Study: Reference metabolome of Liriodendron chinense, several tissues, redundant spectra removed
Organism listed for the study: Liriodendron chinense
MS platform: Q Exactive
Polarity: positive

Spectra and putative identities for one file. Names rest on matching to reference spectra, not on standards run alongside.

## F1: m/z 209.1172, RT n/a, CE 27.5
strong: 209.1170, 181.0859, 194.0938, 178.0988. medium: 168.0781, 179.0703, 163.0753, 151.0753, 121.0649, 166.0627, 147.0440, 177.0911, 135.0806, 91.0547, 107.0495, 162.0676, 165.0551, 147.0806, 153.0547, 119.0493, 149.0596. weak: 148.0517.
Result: Ion formula C12H17O3+; adduct and structure open. Estimated probability 1.00.
Annotated peaks: 209.1170 C12H17O3+ (precursor) | 194.0938 C11H14O3+• | 181.0859 C10H13O3+ (loss of C2H4) | 179.0703 C10H11O3+ (loss of C2H6) | 178.0988 C11H14O2+• | 177.0911 C11H13O2+ (loss of CH4O) | 168.0781 C9H12O3+• | 166.0627 C9H10O3+• | 165.0551 C9H9O3+ (loss of C3H8) | 163.0753 C10H11O2+ (loss of C2H6O) | 162.0676 C10H10O2+• | 153.0547 C8H9O3+ (loss of C4H8) | 151.0753 C9H11O2+ (loss of C3H6O) | 149.0596 C9H9O2+ (loss of C3H8O) | 147.0806 C10H11O+ (loss of C2H6O2) | 147.0440 C9H7O2+ (loss of C3H10O) | 135.0806 C9H11O+ (loss of C3H6O2) | 121.0649 C8H9O+ (loss of C4H8O2) | 119.0493 C8H7O+ (loss of C4H10O2) | 107.0495 C7H7O+ | 91.0547 C7H7+

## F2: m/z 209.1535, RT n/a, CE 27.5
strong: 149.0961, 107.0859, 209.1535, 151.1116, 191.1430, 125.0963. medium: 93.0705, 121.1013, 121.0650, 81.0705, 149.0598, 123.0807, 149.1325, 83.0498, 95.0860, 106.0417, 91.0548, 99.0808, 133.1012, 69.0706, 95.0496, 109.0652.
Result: Ion formula C13H21O2+; adduct and structure open. Estimated probability 1.00.
Annotated peaks: 209.1535 C13H21O2+ (precursor) | 191.1430 C13H19O+ (loss of H2O) | 151.1116 C10H15O+ (loss of C3H6O) | 149.1325 C11H17+ (loss of C2H4O2) | 149.0961 C10H13O+ (loss of C3H8O) | 133.1012 C10H13+ (loss of C3H8O2) | 125.0963 C8H13O+ (loss of C5H8O) | 123.0807 C8H11O+ (loss of C5H10O) | 121.1013 C9H13+ (loss of C4H8O2) | 121.0650 C8H9O+ (loss of C5H12O) | 109.0652 C7H9O+ | 107.0859 C8H11+ | 106.0417 C7H6O+• | 99.0808 C6H11O+ | 95.0860 C7H11+ | 95.0496 C6H7O+ | 93.0705 C7H9+ | 91.0548 C7H7+ | 83.0498 C5H7O+ | 81.0705 C6H9+ | 69.0706 C5H9+

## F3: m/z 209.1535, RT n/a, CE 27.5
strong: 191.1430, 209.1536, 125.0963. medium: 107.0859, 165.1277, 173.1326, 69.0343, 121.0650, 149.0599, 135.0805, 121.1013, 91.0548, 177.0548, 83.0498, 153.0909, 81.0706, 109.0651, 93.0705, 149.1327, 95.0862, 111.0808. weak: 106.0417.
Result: Ion formula C13H21O2+; adduct and structure open. Estimated probability 1.00.
Annotated peaks: 209.1536 C13H21O2+ (precursor) | 191.1430 C13H19O+ (loss of H2O) | 173.1326 C13H17+ (loss of 2 H2O) | 165.1277 C11H17O+ (loss of C2H4O) | 153.0909 C9H13O2+ (loss of C4H8) | 149.1327 C11H17+ (loss of C2H4O2) | 135.0805 C9H11O+ (loss of C4H10O) | 125.0963 C8H13O+ (loss of C5H8O) | 121.1013 C9H13+ (loss of C4H8O2) | 121.0650 C8H9O+ (loss of C5H12O) | 111.0808 C7H11O+ (loss of C6H10O) | 109.0651 C7H9O+ | 107.0859 C8H11+ | 95.0862 C7H11+ | 93.0705 C7H9+ | 91.0548 C7H7+ | 83.0498 C5H7O+ | 81.0706 C6H9+ | 69.0343 C4H5O+
Candidates for C13H20O2 [M+H]+, with the chance of each: CC(=O)C=CC12OC1(C)CCCC2(C)C, p=0.19 | Theaspirone, CC1=CC(=O)CC(C)(C)C12CCC(C)O2, p=0.03 | other, p=0.78

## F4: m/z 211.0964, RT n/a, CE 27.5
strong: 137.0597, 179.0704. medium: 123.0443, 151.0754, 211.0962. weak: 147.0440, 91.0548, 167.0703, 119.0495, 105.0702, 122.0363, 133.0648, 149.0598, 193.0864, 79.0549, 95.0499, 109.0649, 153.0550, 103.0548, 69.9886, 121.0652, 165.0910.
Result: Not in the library, but it fragments like 2-(2-acetyl-3-hydroxy-5-methoxyphenyl)acetic acid (COc1cc(O)c(C(C)=O)c(CC(=O)O)c1) offset by -13.9793 = +H2 -O. So [M+H]+ of C11H14O4. The scaffold is a hypothesis.
Annotated peaks: 211.0962 C11H15O4+ (precursor) | 193.0864 C11H13O3+ (loss of H2O) | 179.0704 C10H11O3+ (loss of CH4O) | 165.0910 C10H13O2+ (loss of CH2O2) | 151.0754 C9H11O2+ (loss of C2H4O2) | 149.0598 C9H9O2+ (loss of C2H6O2) | 147.0440 C9H7O2+ (loss of C2H8O2) | 137.0597 C8H9O2+ (loss of C3H6O2) | 133.0648 C9H9O+ (loss of C2H6O3) | 123.0443 C7H7O2+ (loss of C4H8O2) | 121.0652 C8H9O+ (loss of C3H6O3) | 119.0495 C8H7O+ (loss of C3H8O3) | 109.0649 C7H9O+ | 105.0702 C8H9+ | 103.0548 C8H7+ | 95.0499 C6H7O+ | 91.0548 C7H7+ | 79.0549 C6H7+

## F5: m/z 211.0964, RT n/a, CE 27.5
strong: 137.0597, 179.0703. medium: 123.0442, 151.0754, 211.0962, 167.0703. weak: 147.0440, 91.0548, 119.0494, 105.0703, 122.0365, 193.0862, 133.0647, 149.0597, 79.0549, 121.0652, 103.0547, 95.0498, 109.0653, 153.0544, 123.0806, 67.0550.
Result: Level 3: related to the [M+H]+ ion of 2-(2-acetyl-3-hydroxy-5-methoxyphenyl)acetic acid, COc1cc(O)c(C(C)=O)c(CC(=O)O)c1, with +H2 -O (-13.9793 Da). Formula C11H14O4, [M+H]+. The formula is firmer than the structure.
Annotated peaks: 211.0962 C11H15O4+ (precursor) | 193.0862 C11H13O3+ (loss of H2O) | 179.0703 C10H11O3+ (loss of CH4O) | 151.0754 C9H11O2+ (loss of C2H4O2) | 149.0597 C9H9O2+ (loss of C2H6O2) | 147.0440 C9H7O2+ (loss of C2H8O2) | 137.0597 C8H9O2+ (loss of C3H6O2) | 133.0647 C9H9O+ (loss of C2H6O3) | 123.0806 C8H11O+ (loss of C3H4O3) | 123.0442 C7H7O2+ (loss of C4H8O2) | 121.0652 C8H9O+ (loss of C3H6O3) | 119.0494 C8H7O+ (loss of C3H8O3) | 109.0653 C7H9O+ | 105.0703 C8H9+ | 103.0547 C8H7+ | 95.0498 C6H7O+ | 91.0548 C7H7+ | 79.0549 C6H7+

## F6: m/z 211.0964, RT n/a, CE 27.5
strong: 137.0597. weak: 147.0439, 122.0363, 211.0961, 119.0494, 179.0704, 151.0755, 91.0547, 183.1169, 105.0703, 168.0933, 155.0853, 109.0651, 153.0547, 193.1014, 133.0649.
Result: C11H15O4+; most likely C11H14O4 as [M+H]+. No structure assigned. Estimated probability 0.85.
Annotated peaks: 211.0961 C11H15O4+ (precursor) | 179.0704 C10H11O3+ (loss of CH4O) | 151.0755 C9H11O2+ (loss of C2H4O2) | 147.0439 C9H7O2+ (loss of C2H8O2) | 137.0597 C8H9O2+ (loss of C3H6O2) | 119.0494 C8H7O+ (loss of C3H8O3) | 91.0547 C7H7+
Candidates for C11H14O4 [M+H]+, with the chance of each: COC(=O)CCc1ccc(O)c(OC)c1, p=0.49 | other, p=0.51

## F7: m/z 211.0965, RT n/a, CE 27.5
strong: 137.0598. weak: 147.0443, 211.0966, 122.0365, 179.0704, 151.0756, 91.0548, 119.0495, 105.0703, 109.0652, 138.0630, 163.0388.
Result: C11H15O4+; most likely C11H14O4 as [M+H]+. No structure assigned. Estimated probability 0.86.
Annotated peaks: 211.0966 C11H15O4+ (precursor) | 179.0704 C10H11O3+ (loss of CH4O) | 151.0756 C9H11O2+ (loss of C2H4O2) | 147.0443 C9H7O2+ (loss of C2H8O2) | 137.0598 C8H9O2+ (loss of C3H6O2) | 91.0548 C7H7+
Candidates for C11H14O4 [M+H]+, with the chance of each: COC(=O)CCc1ccc(O)c(OC)c1, p=0.49 | other, p=0.51

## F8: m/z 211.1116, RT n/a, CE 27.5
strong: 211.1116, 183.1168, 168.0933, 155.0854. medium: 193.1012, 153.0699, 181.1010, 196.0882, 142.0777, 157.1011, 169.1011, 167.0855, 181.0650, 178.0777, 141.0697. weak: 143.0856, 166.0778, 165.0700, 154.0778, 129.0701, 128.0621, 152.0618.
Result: Ion formula C15H15O+; adduct and structure open. Estimated probability 0.99.
Annotated peaks: 211.1116 C15H15O+ (precursor) | 196.0882 C14H12O+• | 193.1012 C15H13+ (loss of H2O) | 183.1168 C14H15+ (loss of CO) | 181.1010 C14H13+ (loss of CH2O) | 181.0650 C13H9O+ (loss of C2H6) | 178.0777 C14H10+• | 169.1011 C13H13+ (loss of C2H2O) | 168.0933 C13H12+• | 167.0855 C13H11+ (loss of C2H4O) | 166.0778 C13H10+• | 165.0700 C13H9+ (loss of C2H6O) | 157.1011 C12H13+ (loss of C3H2O) | 155.0854 C12H11+ (loss of C3H4O) | 153.0699 C12H9+ (loss of C3H6O) | 143.0856 C11H11+ (loss of C4H4O) | 142.0777 C11H10+• | 141.0697 C11H9+ (loss of C4H6O) | 129.0701 C10H9+ (loss of C5H6O)

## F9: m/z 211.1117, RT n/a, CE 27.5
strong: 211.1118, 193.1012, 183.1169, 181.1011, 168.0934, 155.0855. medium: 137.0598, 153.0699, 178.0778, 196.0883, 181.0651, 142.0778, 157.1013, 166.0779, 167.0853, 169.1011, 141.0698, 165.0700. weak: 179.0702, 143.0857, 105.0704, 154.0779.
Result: Ion formula C15H15O+; adduct and structure open. Estimated probability 0.99.
Annotated peaks: 211.1118 C15H15O+ (precursor) | 196.0883 C14H12O+• | 193.1012 C15H13+ (loss of H2O) | 183.1169 C14H15+ (loss of CO) | 181.1011 C14H13+ (loss of CH2O) | 181.0651 C13H9O+ (loss of C2H6) | 178.0778 C14H10+• | 169.1011 C13H13+ (loss of C2H2O) | 168.0934 C13H12+• | 167.0853 C13H11+ (loss of C2H4O) | 166.0779 C13H10+• | 165.0700 C13H9+ (loss of C2H6O) | 157.1013 C12H13+ (loss of C3H2O) | 155.0855 C12H11+ (loss of C3H4O) | 153.0699 C12H9+ (loss of C3H6O) | 143.0857 C11H11+ (loss of C4H4O) | 142.0778 C11H10+• | 141.0698 C11H9+ (loss of C4H6O) | 105.0704 C8H9+

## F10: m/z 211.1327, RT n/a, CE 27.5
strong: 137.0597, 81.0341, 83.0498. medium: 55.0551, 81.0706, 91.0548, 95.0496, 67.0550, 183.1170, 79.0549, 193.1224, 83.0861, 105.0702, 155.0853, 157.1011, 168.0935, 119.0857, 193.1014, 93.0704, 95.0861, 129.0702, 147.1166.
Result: C12H19O3+; most likely C12H18O3 as [M+H]+. No structure assigned. Estimated probability 0.93.
Annotated peaks: 193.1224 C12H17O2+ (loss of H2O) | 157.1011 C12H13+ (loss of 3 H2O) | 147.1166 C11H15+ (loss of CH2O2 + H2O) | 137.0597 C8H9O2+ (loss of C4H10O) | 129.0702 C10H9+ (loss of C2H10O3) | 119.0857 C9H11+ (loss of C3H8O3) | 105.0702 C8H9+ | 95.0861 C7H11+ | 95.0496 C6H7O+ | 93.0704 C7H9+ | 91.0548 C7H7+ | 83.0861 C6H11+ | 83.0498 C5H7O+ | 81.0706 C6H9+ | 81.0341 C5H5O+ | 79.0549 C6H7+ | 67.0550 C5H7+ | 55.0551 C4H7+
Candidates for C12H18O3 [M+H]+, with the chance of each: 2-furan-octanoic acid, O=C(O)CCCCCCCc1ccco1, p=0.22 | other, p=0.78

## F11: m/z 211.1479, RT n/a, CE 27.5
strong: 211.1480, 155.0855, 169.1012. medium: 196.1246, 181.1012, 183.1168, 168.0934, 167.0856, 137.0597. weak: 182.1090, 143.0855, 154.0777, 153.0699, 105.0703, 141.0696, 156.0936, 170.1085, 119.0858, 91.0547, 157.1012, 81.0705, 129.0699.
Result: Ion formula C16H19+; adduct and structure open. Estimated probability 0.99.
Annotated peaks: 211.1480 C16H19+ (precursor) | 196.1246 C15H16+• | 183.1168 C14H15+ (loss of C2H4) | 182.1090 C14H14+• | 181.1012 C14H13+ (loss of C2H6) | 169.1012 C13H13+ (loss of C3H6) | 168.0934 C13H12+• | 167.0856 C13H11+ (loss of C3H8) | 157.1012 C12H13+ (loss of C4H6) | 155.0855 C12H11+ (loss of C4H8) | 154.0777 C12H10+• | 153.0699 C12H9+ (loss of C4H10) | 143.0855 C11H11+ (loss of C5H8) | 141.0696 C11H9+ (loss of C5H10) | 129.0699 C10H9+ (loss of C6H10) | 119.0858 C9H11+ (loss of C7H8) | 105.0703 C8H9+ | 91.0547 C7H7+ | 81.0705 C6H9+

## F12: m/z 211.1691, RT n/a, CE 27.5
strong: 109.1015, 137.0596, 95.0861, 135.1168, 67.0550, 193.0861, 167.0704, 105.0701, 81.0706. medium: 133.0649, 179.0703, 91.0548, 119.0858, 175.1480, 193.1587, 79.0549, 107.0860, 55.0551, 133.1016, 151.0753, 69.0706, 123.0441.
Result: Ion formula C13H23O2+; adduct and structure open. Estimated probability 0.99.
Annotated peaks: 193.1587 C13H21O+ (loss of H2O) | 175.1480 C13H19+ (loss of 2 H2O) | 135.1168 C10H15+ (loss of C3H8O2) | 133.1016 C10H13+ (loss of C3H10O2) | 109.1015 C8H13+ | 107.0860 C8H11+ | 105.0701 C8H9+ | 95.0861 C7H11+ | 91.0548 C7H7+ | 81.0706 C6H9+ | 79.0549 C6H7+ | 69.0706 C5H9+ | 67.0550 C5H7+ | 55.0551 C4H7+

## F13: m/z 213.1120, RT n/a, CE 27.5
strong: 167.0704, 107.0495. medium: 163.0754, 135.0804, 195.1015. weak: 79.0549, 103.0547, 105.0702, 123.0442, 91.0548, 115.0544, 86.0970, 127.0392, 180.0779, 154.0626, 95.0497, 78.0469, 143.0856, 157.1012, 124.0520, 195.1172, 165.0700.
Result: Ion formula C11H17O4+; adduct and structure open. Estimated probability 1.00.
Annotated peaks: 195.1015 C11H15O3+ (loss of H2O) | 167.0704 C9H11O3+ (loss of C2H6O) | 163.0754 C10H11O2+ (loss of CH6O2) | 135.0804 C9H11O+ (loss of C2H6O3) | 123.0442 C7H7O2+ (loss of C4H10O2) | 115.0544 C9H7+ (loss of C2H10O4) | 107.0495 C7H7O+ | 105.0702 C8H9+ | 103.0547 C8H7+ | 91.0548 C7H7+ | 79.0549 C6H7+

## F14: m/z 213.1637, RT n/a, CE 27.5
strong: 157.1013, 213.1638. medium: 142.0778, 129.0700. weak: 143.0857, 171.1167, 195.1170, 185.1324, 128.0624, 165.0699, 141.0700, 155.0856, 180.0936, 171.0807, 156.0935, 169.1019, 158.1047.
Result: Ion formula C16H21+; adduct and structure open. Estimated probability 1.00.
Annotated peaks: 213.1638 C16H21+ (precursor) | 185.1324 C14H17+ (loss of C2H4) | 171.1167 C13H15+ (loss of C3H6) | 157.1013 C12H13+ (loss of C4H8) | 143.0857 C11H11+ (loss of C5H10) | 142.0778 C11H10+• | 129.0700 C10H9+ (loss of C6H12)

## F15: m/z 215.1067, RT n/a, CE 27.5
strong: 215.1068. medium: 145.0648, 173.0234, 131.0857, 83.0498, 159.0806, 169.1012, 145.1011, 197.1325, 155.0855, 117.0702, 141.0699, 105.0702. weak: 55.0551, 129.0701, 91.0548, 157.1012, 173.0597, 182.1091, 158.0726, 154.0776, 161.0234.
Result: Ion formula C14H15O2+; adduct and structure open. Estimated probability 1.00.
Annotated peaks: 215.1068 C14H15O2+ (precursor) | 173.0597 C11H9O2+ (loss of C3H6) | 169.1012 C13H13+ (loss of CH2O2) | 159.0806 C11H11O+ (loss of C3H4O) | 158.0726 C11H10O+• | 157.1012 C12H13+ (loss of C2H2O2) | 155.0855 C12H11+ (loss of C2H4O2) | 154.0776 C12H10+• | 145.1011 C11H13+ (loss of C3H2O2) | 145.0648 C10H9O+ (loss of C4H6O) | 141.0699 C11H9+ (loss of C3H6O2) | 131.0857 C10H11+ (loss of C4H4O2) | 129.0701 C10H9+ (loss of C4H6O2) | 117.0702 C9H9+ (loss of C5H6O2) | 105.0702 C8H9+ | 91.0548 C7H7+ | 83.0498 C5H7O+ | 55.0551 C4H7+

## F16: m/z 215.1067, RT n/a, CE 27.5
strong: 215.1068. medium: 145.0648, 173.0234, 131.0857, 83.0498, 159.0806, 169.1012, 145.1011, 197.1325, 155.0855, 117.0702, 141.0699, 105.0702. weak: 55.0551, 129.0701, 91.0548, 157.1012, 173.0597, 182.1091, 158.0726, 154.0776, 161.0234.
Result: Ion formula C14H15O2+; adduct and structure open. Estimated probability 1.00.
Annotated peaks: 215.1068 C14H15O2+ (precursor) | 173.0597 C11H9O2+ (loss of C3H6) | 169.1012 C13H13+ (loss of CH2O2) | 159.0806 C11H11O+ (loss of C3H4O) | 158.0726 C11H10O+• | 157.1012 C12H13+ (loss of C2H2O2) | 155.0855 C12H11+ (loss of C2H4O2) | 154.0776 C12H10+• | 145.1011 C11H13+ (loss of C3H2O2) | 145.0648 C10H9O+ (loss of C4H6O) | 141.0699 C11H9+ (loss of C3H6O2) | 131.0857 C10H11+ (loss of C4H4O2) | 129.0701 C10H9+ (loss of C4H6O2) | 117.0702 C9H9+ (loss of C5H6O2) | 105.0702 C8H9+ | 91.0548 C7H7+ | 83.0498 C5H7O+ | 55.0551 C4H7+

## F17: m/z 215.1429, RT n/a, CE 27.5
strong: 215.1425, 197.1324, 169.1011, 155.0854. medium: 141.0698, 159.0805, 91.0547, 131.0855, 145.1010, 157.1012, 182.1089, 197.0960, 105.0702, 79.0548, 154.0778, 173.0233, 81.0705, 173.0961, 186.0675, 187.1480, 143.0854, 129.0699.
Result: Ion formula C15H19O+; adduct and structure open. Estimated probability 1.00.
Annotated peaks: 215.1425 C15H19O+ (precursor) | 197.1324 C15H17+ (loss of H2O) | 187.1480 C14H19+ (loss of CO) | 182.1089 C14H14+• | 173.0961 C12H13O+ (loss of C3H6) | 169.1011 C13H13+ (loss of C2H6O) | 159.0805 C11H11O+ (loss of C4H8) | 157.1012 C12H13+ (loss of C3H6O) | 155.0854 C12H11+ (loss of C3H8O) | 154.0778 C12H10+• | 145.1010 C11H13+ (loss of C4H6O) | 143.0854 C11H11+ (loss of C4H8O) | 141.0698 C11H9+ (loss of C4H10O) | 131.0855 C10H11+ (loss of C5H8O) | 129.0699 C10H9+ (loss of C5H10O) | 105.0702 C8H9+ | 91.0547 C7H7+ | 81.0705 C6H9+ | 79.0548 C6H7+

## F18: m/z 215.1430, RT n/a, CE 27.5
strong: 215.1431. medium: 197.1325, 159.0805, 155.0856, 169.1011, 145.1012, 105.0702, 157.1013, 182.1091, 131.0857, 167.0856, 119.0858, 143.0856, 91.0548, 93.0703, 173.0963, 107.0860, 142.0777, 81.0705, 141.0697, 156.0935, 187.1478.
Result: Putatively 8a-methyl-3,5-dimethylidene-dodecahydronaphtho[2,3-b]furan-2-one (C15H20O2, [M+H-H2O]+): C=C1C(=O)OC2CC3(C)CCCC(=C)C3CC12.
Annotated peaks: 215.1431 C15H19O+ (precursor) | 197.1325 C15H17+ (loss of H2O) | 187.1478 C14H19+ (loss of CO) | 182.1091 C14H14+• | 173.0963 C12H13O+ (loss of C3H6) | 169.1011 C13H13+ (loss of C2H6O) | 167.0856 C13H11+ (loss of C2H8O) | 159.0805 C11H11O+ (loss of C4H8) | 157.1013 C12H13+ (loss of C3H6O) | 156.0935 C12H12+• | 155.0856 C12H11+ (loss of C3H8O) | 145.1012 C11H13+ (loss of C4H6O) | 143.0856 C11H11+ (loss of C4H8O) | 142.0777 C11H10+• | 141.0697 C11H9+ (loss of C4H10O) | 131.0857 C10H11+ (loss of C5H8O) | 119.0858 C9H11+ (loss of C6H8O) | 107.0860 C8H11+ | 105.0702 C8H9+ | 93.0703 C7H9+ | 91.0548 C7H7+ | 81.0705 C6H9+

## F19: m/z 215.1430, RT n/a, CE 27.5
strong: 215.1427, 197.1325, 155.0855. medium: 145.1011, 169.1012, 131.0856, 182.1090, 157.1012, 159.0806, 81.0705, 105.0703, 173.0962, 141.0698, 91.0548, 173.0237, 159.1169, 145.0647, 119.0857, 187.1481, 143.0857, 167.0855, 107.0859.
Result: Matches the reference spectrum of 8a-methyl-3,5-dimethylidene-dodecahydronaphtho[2,3-b]furan-2-one. Formula C15H20O2, ion [M+H-H2O]+, structure C=C1C(=O)OC2CC3(C)CCCC(=C)C3CC12.
Annotated peaks: 215.1427 C15H19O+ (precursor) | 197.1325 C15H17+ (loss of H2O) | 187.1481 C14H19+ (loss of CO) | 182.1090 C14H14+• | 173.0962 C12H13O+ (loss of C3H6) | 169.1012 C13H13+ (loss of C2H6O) | 167.0855 C13H11+ (loss of C2H8O) | 159.1169 C12H15+ (loss of C3H4O) | 159.0806 C11H11O+ (loss of C4H8) | 157.1012 C12H13+ (loss of C3H6O) | 155.0855 C12H11+ (loss of C3H8O) | 145.1011 C11H13+ (loss of C4H6O) | 145.0647 C10H9O+ (loss of C5H10) | 143.0857 C11H11+ (loss of C4H8O) | 141.0698 C11H9+ (loss of C4H10O) | 131.0856 C10H11+ (loss of C5H8O) | 119.0857 C9H11+ (loss of C6H8O) | 107.0859 C8H11+ | 105.0703 C8H9+ | 91.0548 C7H7+ | 81.0705 C6H9+

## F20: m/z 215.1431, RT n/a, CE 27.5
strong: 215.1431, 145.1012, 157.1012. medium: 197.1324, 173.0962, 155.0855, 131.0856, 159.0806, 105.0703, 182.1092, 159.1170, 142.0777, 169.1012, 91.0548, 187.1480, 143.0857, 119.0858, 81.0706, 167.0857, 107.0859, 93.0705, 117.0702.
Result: Ion formula C15H19O+; adduct and structure open. Class: Prenol lipids. Estimated probability 1.00.
Annotated peaks: 215.1431 C15H19O+ (precursor) | 197.1324 C15H17+ (loss of H2O) | 187.1480 C14H19+ (loss of CO) | 182.1092 C14H14+• | 173.0962 C12H13O+ (loss of C3H6) | 169.1012 C13H13+ (loss of C2H6O) | 167.0857 C13H11+ (loss of C2H8O) | 159.1170 C12H15+ (loss of C3H4O) | 159.0806 C11H11O+ (loss of C4H8) | 157.1012 C12H13+ (loss of C3H6O) | 155.0855 C12H11+ (loss of C3H8O) | 145.1012 C11H13+ (loss of C4H6O) | 143.0857 C11H11+ (loss of C4H8O) | 142.0777 C11H10+• | 131.0856 C10H11+ (loss of C5H8O) | 119.0858 C9H11+ (loss of C6H8O) | 117.0702 C9H9+ (loss of C6H10O) | 107.0859 C8H11+ | 105.0703 C8H9+ | 93.0705 C7H9+ | 91.0548 C7H7+ | 81.0706 C6H9+

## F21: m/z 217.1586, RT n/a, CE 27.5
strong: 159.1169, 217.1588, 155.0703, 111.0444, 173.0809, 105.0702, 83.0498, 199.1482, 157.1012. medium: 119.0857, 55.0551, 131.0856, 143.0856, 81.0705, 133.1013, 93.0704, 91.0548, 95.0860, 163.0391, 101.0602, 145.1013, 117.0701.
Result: Ion formula C15H21O+; adduct and structure open. Estimated probability 1.00.
Annotated peaks: 217.1588 C15H21O+ (precursor) | 199.1482 C15H19+ (loss of H2O) | 159.1169 C12H15+ (loss of C3H6O) | 157.1012 C12H13+ (loss of C3H8O) | 145.1013 C11H13+ (loss of C4H8O) | 143.0856 C11H11+ (loss of C4H10O) | 133.1013 C10H13+ (loss of C5H8O) | 131.0856 C10H11+ (loss of C5H10O) | 119.0857 C9H11+ (loss of C6H10O) | 117.0701 C9H9+ | 105.0702 C8H9+ | 95.0860 C7H11+ | 93.0704 C7H9+ | 91.0548 C7H7+ | 83.0498 C5H7O+ | 81.0705 C6H9+ | 55.0551 C4H7+

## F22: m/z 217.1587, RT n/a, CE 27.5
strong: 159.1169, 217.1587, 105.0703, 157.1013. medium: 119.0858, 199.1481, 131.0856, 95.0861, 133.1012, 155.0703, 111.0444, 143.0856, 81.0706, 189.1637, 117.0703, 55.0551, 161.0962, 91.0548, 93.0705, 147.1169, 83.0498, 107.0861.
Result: Ion formula C15H21O+; adduct and structure open. Estimated probability 1.00.
Annotated peaks: 217.1587 C15H21O+ (precursor) | 199.1481 C15H19+ (loss of H2O) | 189.1637 C14H21+ (loss of CO) | 161.0962 C11H13O+ (loss of C4H8) | 159.1169 C12H15+ (loss of C3H6O) | 157.1013 C12H13+ (loss of C3H8O) | 147.1169 C11H15+ (loss of C4H6O) | 143.0856 C11H11+ (loss of C4H10O) | 133.1012 C10H13+ (loss of C5H8O) | 131.0856 C10H11+ (loss of C5H10O) | 119.0858 C9H11+ (loss of C6H10O) | 117.0703 C9H9+ | 107.0861 C8H11+ | 105.0703 C8H9+ | 95.0861 C7H11+ | 93.0705 C7H9+ | 91.0548 C7H7+ | 83.0498 C5H7O+ | 81.0706 C6H9+ | 55.0551 C4H7+

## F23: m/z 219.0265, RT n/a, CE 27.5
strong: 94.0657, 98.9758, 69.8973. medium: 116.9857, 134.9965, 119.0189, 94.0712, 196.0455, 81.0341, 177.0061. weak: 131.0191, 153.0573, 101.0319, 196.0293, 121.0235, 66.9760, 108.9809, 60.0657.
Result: No annotation.

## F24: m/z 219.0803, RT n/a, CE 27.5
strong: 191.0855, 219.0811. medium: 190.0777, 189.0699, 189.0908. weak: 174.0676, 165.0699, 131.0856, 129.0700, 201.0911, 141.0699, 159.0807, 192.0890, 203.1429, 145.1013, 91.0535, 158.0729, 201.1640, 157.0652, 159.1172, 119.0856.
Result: Ion formula C16H11O+; adduct and structure open. Estimated probability 1.00.
Annotated peaks: 219.0811 C16H11O+ (precursor) | 191.0855 C15H11+ (loss of CO) | 190.0777 C15H10+• | 189.0699 C15H9+ (loss of CH2O) | 165.0699 C13H9+ (loss of C3H2O)

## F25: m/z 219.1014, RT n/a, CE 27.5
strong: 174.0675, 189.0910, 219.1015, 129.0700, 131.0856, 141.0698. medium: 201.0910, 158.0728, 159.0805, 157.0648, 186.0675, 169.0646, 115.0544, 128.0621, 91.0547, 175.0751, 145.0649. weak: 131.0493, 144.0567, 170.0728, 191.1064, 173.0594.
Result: Ion formula C13H15O3+; adduct and structure open. Estimated probability 1.00.
Annotated peaks: 219.1015 C13H15O3+ (precursor) | 201.0910 C13H13O2+ (loss of H2O) | 191.1064 C12H15O2+ (loss of CO) | 189.0910 C12H13O2+ (loss of CH2O) | 186.0675 C12H10O2+• | 175.0751 C11H11O2+ (loss of C2H4O) | 174.0675 C11H10O2+• | 173.0594 C11H9O2+ (loss of C2H6O) | 169.0646 C12H9O+ (loss of CH6O2) | 159.0805 C11H11O+ (loss of C2H4O2) | 158.0728 C11H10O+• | 157.0648 C11H9O+ (loss of C2H6O2) | 145.0649 C10H9O+ (loss of C3H6O2) | 141.0698 C11H9+ (loss of C2H6O3) | 131.0856 C10H11+ (loss of C3H4O3) | 131.0493 C9H7O+ (loss of C4H8O2) | 129.0700 C10H9+ (loss of C3H6O3) | 128.0621 C10H8+• | 115.0544 C9H7+ | 91.0547 C7H7+
